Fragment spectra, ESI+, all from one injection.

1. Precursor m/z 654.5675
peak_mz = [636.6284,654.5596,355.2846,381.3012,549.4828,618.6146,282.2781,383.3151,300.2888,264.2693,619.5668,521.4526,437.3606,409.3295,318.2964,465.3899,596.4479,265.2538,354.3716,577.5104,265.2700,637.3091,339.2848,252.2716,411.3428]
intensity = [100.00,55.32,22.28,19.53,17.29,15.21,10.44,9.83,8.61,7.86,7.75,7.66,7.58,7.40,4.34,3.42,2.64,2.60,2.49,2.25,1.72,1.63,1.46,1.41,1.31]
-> Lipid: TG 36:1 (C39H72O6, [M+NH4]+). Retention time: 8.4 min.
Peaks: 264.2693 = C18H34N+; 282.2781 = C18H36NO+; 300.2888 = C18H38NO2+; 355.2846 = C21H39O4+; 381.3012 = C23H41O4+; 383.3151 = C23H43O4+; 409.3295 = C25H45O4+; 437.3606 = C27H49O4+; 654.5596 = C39H76NO6+ precursor

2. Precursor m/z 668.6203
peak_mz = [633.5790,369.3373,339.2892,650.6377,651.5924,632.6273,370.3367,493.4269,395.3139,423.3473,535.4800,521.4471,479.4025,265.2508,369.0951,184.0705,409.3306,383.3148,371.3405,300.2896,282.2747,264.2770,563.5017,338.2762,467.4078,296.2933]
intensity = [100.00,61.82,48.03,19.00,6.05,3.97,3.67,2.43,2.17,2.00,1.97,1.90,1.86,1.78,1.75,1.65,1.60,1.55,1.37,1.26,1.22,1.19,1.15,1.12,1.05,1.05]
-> Level 3: DG 18:1_20:0 | C41H78O5 | [M+NH4]+. Retention time: 8.5 min.
Peaks: 339.2892 = C21H39O3+; 369.3373 = C23H45O3+; 633.5790 = C41H77O4+ (H2O + NH3 lost); 651.5924 = C41H79O5+ (NH3 lost)

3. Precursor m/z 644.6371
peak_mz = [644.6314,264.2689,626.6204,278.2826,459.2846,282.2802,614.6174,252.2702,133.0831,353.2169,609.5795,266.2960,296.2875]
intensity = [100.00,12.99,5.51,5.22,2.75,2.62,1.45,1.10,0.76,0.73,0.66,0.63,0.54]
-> Composition C43H82NO2+; not identified further. Likely class: Sphingolipids. Retention time: 8.6 min.
Peaks: 252.2702 = C17H34N+; 264.2689 = C18H34N+; 282.2802 = C18H36NO+; 626.6204 = C43H80NO+ (H2O lost); 644.6314 = C43H82NO2+ precursor

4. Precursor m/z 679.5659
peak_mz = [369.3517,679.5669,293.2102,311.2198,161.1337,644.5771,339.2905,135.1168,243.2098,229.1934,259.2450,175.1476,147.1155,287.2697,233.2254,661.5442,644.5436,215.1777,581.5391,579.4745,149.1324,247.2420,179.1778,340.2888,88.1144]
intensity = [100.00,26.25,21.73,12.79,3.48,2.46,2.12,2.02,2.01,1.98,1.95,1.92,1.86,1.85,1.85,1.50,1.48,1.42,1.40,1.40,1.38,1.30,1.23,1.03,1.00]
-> Composition C45H75O4+; not identified further. Likely class: Steroids and steroid derivatives. Retention time: 8.7 min.
Peaks: 293.2102 = C18H29O3+; 369.3517 = C27H45+; 679.5669 = C45H75O4+ precursor

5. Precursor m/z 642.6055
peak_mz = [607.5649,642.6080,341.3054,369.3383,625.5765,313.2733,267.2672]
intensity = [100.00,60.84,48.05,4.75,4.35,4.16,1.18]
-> Level 3: DG 18:0_18:0 | C39H76O5 | [M+NH4]+. Retention time: 8.8 min.
Peaks: 313.2733 = C19H37O3+; 341.3054 = C21H41O3+; 369.3383 = C23H45O3+; 607.5649 = C39H75O4+ (H2O + NH3 lost); 625.5765 = C39H77O5+ (NH3 lost); 642.6080 = C39H80NO5+ precursor

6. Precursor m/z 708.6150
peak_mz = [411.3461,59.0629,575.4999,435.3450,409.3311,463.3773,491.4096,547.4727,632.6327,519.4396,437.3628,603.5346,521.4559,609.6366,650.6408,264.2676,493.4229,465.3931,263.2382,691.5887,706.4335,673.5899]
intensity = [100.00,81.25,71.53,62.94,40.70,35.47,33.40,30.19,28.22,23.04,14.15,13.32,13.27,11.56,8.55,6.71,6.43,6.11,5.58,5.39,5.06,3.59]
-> Composition C43H82NO6+; not identified further. Likely class: Glycerolipids. Retention time: 8.9 min.
Peaks: 263.2382 = C18H31O+; 264.2676 = C18H34N+; 409.3311 = C25H45O4+; 411.3461 = C25H47O4+; 435.3450 = C27H47O4+; 437.3628 = C27H49O4+; 463.3773 = C29H51O4+; 465.3931 = C29H53O4+; 491.4096 = C31H55O4+; 493.4229 = C31H57O4+; 519.4396 = C33H59O4+; 521.4559 = C33H61O4+; 547.4727 = C35H63O4+; 603.5346 = C39H71O4+; 691.5887 = C43H79O6+ (NH3 lost)

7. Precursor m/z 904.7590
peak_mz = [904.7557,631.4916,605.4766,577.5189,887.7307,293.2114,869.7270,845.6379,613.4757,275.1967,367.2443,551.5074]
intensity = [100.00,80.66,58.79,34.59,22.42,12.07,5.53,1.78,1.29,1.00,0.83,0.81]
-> Tentative: TG 52:4;O2 (C55H98O8, [M+NH4]+). Class: triacylglycerol. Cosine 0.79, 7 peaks. Retention time: 8.9 min.
Peaks: 293.2114 = C18H29O3+; 577.5189 = C37H69O4+; 605.4766 = C37H65O6+; 631.4916 = C39H67O6+; 887.7307 = C55H99O8+ (NH3 lost); 904.7557 = C55H102NO8+ precursor

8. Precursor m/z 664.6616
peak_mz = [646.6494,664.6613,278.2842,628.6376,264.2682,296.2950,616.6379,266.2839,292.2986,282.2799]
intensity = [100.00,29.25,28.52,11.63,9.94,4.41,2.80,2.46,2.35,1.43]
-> Composition C43H86NO3+; not identified further. Likely class: Sphingolipids. Retention time: 9.0 min.
Peaks: 264.2682 = C18H34N+; 278.2842 = C19H36N+; 296.2950 = C19H38NO+; 628.6376 = C43H82NO+ (2 H2O lost); 646.6494 = C43H84NO2+ (H2O lost); 664.6613 = C43H86NO3+ precursor

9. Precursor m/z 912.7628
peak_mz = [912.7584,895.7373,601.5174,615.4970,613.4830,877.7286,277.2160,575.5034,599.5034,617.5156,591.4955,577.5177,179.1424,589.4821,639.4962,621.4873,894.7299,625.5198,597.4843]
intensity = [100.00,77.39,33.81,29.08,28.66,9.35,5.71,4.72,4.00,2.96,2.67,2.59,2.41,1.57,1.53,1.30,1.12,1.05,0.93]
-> Level 3: C57H98O7 | [M+NH4]+ | TG 54:6;O or isomer. Compound class: triacylglycerol. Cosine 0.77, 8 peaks. Retention time: 9.2 min.
Peaks: 179.1424 = C12H19O+; 277.2160 = C18H29O2+; 599.5034 = C39H67O4+; 601.5174 = C39H69O4+; 613.4830 = C39H65O5+; 615.4970 = C39H67O5+; 895.7373 = C57H99O7+ (NH3 lost); 912.7584 = C57H102NO7+ precursor

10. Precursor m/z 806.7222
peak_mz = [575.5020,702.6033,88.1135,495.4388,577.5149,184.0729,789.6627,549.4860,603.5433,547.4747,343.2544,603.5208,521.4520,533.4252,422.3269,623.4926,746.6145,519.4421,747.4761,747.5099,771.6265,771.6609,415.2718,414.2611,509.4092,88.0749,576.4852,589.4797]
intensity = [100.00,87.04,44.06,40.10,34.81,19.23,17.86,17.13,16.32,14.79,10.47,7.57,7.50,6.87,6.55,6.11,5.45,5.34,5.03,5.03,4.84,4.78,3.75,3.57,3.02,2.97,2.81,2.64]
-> Composition C50H96NO6+; not identified further. Likely class: Glycerolipids. Retention time: 9.2 min.
Peaks: 184.0729 = C9H12O4+•; 422.3269 = C25H44NO4+; 495.4388 = C31H59O4+; 519.4421 = C33H59O4+; 547.4747 = C35H63O4+; 549.4860 = C35H65O4+; 575.5020 = C37H67O4+

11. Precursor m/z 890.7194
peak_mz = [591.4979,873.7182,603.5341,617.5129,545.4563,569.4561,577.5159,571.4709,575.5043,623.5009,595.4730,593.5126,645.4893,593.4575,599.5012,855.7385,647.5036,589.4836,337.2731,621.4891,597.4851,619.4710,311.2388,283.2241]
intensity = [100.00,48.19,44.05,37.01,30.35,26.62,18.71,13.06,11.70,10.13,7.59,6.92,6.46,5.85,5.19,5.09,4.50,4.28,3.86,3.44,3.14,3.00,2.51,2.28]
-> Composition C57H96NO6+; not identified further. Likely class: Glycerolipids. Retention time: 9.6 min.
Peaks: 545.4563 = C35H61O4+; 569.4561 = C37H61O4+; 571.4709 = C37H63O4+; 575.5043 = C37H67O4+; 589.4836 = C37H65O5+; 591.4979 = C37H67O5+; 593.4575 = C39H61O4+; 593.5126 = C37H69O5+; 595.4730 = C39H63O4+; 599.5012 = C39H67O4+; 603.5341 = C39H71O4+; 617.5129 = C39H69O5+; 623.5009 = C41H67O4+; 645.4893 = C43H65O4+; 647.5036 = C43H67O4+; 873.7182 = C57H95NO5+•

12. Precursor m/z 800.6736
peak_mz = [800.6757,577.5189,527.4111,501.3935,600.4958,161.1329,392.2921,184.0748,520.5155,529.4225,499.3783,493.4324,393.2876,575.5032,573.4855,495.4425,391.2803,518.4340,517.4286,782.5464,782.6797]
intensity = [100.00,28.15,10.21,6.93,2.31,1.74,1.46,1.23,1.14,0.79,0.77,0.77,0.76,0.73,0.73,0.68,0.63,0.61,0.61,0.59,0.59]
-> Level 3: TG 47:5 | C50H86O6 | [M+NH4]+. Retention time: 9.6 min.
Peaks: 161.1329 = C12H17+; 501.3935 = C32H53O4+; 527.4111 = C34H55O4+; 577.5189 = C37H69O4+; 600.4958 = C38H66NO4+; 800.6757 = C50H90NO6+ precursor

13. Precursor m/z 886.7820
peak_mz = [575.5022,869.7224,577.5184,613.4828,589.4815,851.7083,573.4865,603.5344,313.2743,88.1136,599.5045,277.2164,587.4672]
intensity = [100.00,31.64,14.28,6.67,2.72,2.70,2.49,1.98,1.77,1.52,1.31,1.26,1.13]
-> Ion C56H104NO6+, likely [M+NH4]+ of C56H100O6; structure open. Likely class: Glycerolipids. Retention time: 9.7 min.
Peaks: 575.5022 = C37H67O4+; 577.5184 = C37H69O4+

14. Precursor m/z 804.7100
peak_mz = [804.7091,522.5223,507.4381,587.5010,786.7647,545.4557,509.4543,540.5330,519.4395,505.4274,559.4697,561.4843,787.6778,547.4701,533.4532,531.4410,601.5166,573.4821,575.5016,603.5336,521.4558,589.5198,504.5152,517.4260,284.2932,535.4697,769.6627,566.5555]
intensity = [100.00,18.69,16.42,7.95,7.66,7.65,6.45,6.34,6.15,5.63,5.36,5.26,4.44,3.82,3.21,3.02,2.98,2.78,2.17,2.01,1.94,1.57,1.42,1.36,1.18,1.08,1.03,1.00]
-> Composition C50H94NO6+; not identified further. Likely class: Glycerolipids. Retention time: 9.7 min.
Peaks: 504.5152 = C34H66NO+; 505.4274 = C32H57O4+; 509.4543 = C32H61O4+; 517.4260 = C33H57O4+; 519.4395 = C33H59O4+; 521.4558 = C33H61O4+; 522.5223 = C34H68NO2+; 531.4410 = C34H59O4+; 535.4697 = C34H63O4+; 540.5330 = C34H70NO3+; 545.4557 = C35H61O4+; 547.4701 = C35H63O4+; 559.4697 = C36H63O4+; 575.5016 = C37H67O4+; 587.5010 = C38H67O4+; 589.5198 = C38H69O4+; 601.5166 = C39H69O4+; 603.5336 = C39H71O4+; 787.6778 = C50H91O6+ (NH3 lost); 804.7091 = C50H94NO6+ precursor

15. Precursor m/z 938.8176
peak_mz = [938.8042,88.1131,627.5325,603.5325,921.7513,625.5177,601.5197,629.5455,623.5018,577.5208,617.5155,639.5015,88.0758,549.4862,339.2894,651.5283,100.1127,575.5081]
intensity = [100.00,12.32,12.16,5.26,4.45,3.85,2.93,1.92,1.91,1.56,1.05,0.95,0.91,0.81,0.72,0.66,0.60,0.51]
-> Composition C60H108NO6+; not identified further. Likely class: Glycerolipids. Retention time: 9.8 min.
Peaks: 339.2894 = C21H39O3+; 549.4862 = C35H65O4+; 577.5208 = C37H69O4+; 601.5197 = C39H69O4+; 603.5325 = C39H71O4+; 617.5155 = C39H69O5+; 623.5018 = C41H67O4+; 625.5177 = C41H69O4+; 627.5325 = C41H71O4+; 639.5015 = C41H67O5+

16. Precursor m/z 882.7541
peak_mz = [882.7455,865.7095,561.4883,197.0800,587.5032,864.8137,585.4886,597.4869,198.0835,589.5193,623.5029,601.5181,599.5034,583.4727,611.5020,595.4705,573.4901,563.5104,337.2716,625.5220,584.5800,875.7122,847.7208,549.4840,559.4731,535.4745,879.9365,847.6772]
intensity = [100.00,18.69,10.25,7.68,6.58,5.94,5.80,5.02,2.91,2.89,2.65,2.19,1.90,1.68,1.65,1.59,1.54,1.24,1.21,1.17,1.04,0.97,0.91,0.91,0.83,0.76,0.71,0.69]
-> triacylglycerol; TG 53:6; C56H96O6; [M+NH4]+. Only the total of carbons and double bonds is known. Retention time: 10.0 min.
Peaks: 197.0800 = C10H13O4+; 535.4745 = C34H63O4+; 559.4731 = C36H63O4+; 561.4883 = C36H65O4+; 573.4901 = C37H65O4+; 583.4727 = C38H63O4+; 584.5800 = C40H74NO+; 585.4886 = C38H65O4+; 587.5032 = C38H67O4+; 589.5193 = C38H69O4+; 595.4705 = C39H63O4+; 597.4869 = C39H65O4+; 599.5034 = C39H67O4+; 601.5181 = C39H69O4+; 611.5020 = C40H67O4+; 623.5029 = C41H67O4+; 625.5220 = C41H69O4+; 847.7208 = C56H95O5+ (H2O + NH3 lost); 882.7455 = C56H100NO6+ precursor

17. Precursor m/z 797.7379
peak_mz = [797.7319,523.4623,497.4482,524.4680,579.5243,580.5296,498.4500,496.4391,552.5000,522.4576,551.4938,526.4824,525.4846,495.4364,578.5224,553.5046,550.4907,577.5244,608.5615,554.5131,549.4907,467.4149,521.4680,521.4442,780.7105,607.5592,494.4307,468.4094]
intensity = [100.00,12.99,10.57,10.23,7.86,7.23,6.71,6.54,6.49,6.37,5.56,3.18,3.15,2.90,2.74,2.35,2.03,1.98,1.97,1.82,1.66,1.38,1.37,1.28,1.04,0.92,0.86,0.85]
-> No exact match. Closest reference: TG 44:0 ([M+NH4]+ 768.7076), shifted by +29.0265 (+CH3N). Likely C48H93NO6, observed as [M+NH4]+. The link is tentative. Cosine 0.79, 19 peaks. Retention time: 10.1 min.
Peaks: 496.4391 = C30H58NO4+; 498.4500 = C30H60NO4+; 524.4680 = C32H62NO4+; 526.4824 = C32H64NO4+; 554.5131 = C34H68NO4+; 580.5296 = C36H70NO4+; 608.5615 = C38H74NO4+; 797.7319 = C48H97N2O6+ precursor

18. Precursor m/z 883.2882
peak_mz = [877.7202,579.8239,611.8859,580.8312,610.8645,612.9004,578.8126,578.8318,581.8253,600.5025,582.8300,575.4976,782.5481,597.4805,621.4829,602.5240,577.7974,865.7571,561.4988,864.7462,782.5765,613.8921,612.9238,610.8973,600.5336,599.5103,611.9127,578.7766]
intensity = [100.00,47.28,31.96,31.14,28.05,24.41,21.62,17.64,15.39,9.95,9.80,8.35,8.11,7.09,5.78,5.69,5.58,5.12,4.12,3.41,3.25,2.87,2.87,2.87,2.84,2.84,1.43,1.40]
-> Unassigned. Retention time: 10.2 min.

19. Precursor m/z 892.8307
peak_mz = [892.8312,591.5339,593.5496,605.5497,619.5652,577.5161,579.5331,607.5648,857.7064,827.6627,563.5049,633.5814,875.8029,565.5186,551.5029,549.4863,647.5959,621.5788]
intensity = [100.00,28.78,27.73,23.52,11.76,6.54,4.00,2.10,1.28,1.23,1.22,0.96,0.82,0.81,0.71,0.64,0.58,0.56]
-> Lipid: TG 53:1 (C56H106O6, [M+NH4]+). Retention time: 10.9 min.
Peaks: 563.5049 = C36H67O4+; 577.5161 = C37H69O4+; 579.5331 = C37H71O4+; 591.5339 = C38H71O4+; 593.5496 = C38H73O4+; 605.5497 = C39H73O4+; 607.5648 = C39H75O4+; 619.5652 = C40H75O4+; 892.8312 = C56H110NO6+ precursor

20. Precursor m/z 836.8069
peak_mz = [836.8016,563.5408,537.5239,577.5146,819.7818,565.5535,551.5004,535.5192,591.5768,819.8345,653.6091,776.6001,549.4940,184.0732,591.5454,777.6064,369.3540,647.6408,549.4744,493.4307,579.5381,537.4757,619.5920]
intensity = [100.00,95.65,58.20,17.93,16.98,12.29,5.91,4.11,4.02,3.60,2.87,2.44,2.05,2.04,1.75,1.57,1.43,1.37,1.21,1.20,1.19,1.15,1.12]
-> Ion formula probably C53H106NO5+. Retention time: 10.9 min.
Peaks: 537.5239 = C35H69O3+; 563.5408 = C37H71O3+; 565.5535 = C37H73O3+; 819.7818 = C53H103O5+ (NH3 lost); 836.8016 = C53H106NO5+ precursor

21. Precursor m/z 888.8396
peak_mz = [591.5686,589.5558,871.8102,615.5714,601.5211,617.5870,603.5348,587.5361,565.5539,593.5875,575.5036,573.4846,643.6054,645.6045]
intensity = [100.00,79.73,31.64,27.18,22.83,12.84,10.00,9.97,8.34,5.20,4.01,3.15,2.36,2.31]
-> Ion formula probably C57H110NO5+. Retention time: 11.0 min.
Peaks: 565.5539 = C37H73O3+; 575.5036 = C37H67O4+; 589.5558 = C39H73O3+; 591.5686 = C39H75O3+; 593.5875 = C39H77O3+; 603.5348 = C39H71O4+; 615.5714 = C41H75O3+; 617.5870 = C41H77O3+; 871.8102 = C57H107O5+ (NH3 lost)

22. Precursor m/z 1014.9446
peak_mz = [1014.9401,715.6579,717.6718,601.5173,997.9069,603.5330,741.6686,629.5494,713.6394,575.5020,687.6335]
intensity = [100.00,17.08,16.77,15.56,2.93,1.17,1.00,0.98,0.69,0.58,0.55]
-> Level 3: TG 62:3 | C65H120O6 | [M+NH4]+. Retention time: 11.6 min.
Peaks: 601.5173 = C39H69O4+; 603.5330 = C39H71O4+; 629.5494 = C41H73O4+; 715.6579 = C47H87O4+; 1014.9401 = C65H124NO6+ precursor

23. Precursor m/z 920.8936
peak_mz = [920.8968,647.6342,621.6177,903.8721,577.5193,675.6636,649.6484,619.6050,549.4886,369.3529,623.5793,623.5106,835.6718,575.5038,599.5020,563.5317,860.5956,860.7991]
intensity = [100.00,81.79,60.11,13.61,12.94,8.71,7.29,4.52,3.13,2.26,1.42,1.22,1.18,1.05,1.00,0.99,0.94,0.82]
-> Ion formula probably C59H118NO5+. Retention time: 11.7 min.
Peaks: 619.6050 = C41H79O3+; 621.6177 = C41H81O3+; 647.6342 = C43H83O3+; 649.6484 = C43H85O3+; 675.6636 = C45H87O3+; 903.8721 = C59H115O5+ (NH3 lost); 920.8968 = C59H118NO5+ precursor

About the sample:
Run type: pooled QC
Method: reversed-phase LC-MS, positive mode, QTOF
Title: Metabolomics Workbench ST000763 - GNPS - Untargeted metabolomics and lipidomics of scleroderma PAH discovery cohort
